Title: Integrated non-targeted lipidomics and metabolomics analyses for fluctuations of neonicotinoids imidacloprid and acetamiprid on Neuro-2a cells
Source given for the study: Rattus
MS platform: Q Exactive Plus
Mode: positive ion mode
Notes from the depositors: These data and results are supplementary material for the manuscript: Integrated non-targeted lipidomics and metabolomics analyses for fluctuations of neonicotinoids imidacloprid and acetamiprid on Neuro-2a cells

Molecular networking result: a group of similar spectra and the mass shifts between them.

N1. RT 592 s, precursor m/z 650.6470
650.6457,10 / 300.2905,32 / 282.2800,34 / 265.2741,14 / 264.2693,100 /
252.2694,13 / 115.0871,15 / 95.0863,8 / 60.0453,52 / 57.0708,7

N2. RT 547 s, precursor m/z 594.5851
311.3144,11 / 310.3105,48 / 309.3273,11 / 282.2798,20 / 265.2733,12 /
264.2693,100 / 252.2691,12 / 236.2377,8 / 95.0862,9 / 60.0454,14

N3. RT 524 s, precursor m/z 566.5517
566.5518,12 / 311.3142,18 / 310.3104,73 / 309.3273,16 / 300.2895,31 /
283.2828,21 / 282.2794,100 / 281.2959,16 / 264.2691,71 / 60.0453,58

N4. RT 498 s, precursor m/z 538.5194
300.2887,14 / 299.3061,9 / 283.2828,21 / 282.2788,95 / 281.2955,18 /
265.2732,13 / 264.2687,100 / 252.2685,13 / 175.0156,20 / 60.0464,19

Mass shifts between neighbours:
N1 vs N2: delta m/z 56.0620, +C4H8
N1 vs N4: delta m/z 112.1276, +C8H16
N2 vs N3: delta m/z 28.0334, +C2H4

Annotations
N1: Fragments are those of a ceramide. Mass fits Cer 18:1;O2/24:0, C42H83NO3, as [M+H]+.
N2: Head-group and chain ions give ceramide: Cer 18:1;O2/20:0, C38H75NO3, [M+H]+.
N4: ceramide; Cer 18:1;O2/16:0; C34H67NO3; [M+H]+.
N3: Level 3: Cer 18:1;O2/18:0 | C36H71NO3 | [M+H]+. Double-bond positions are not determined.
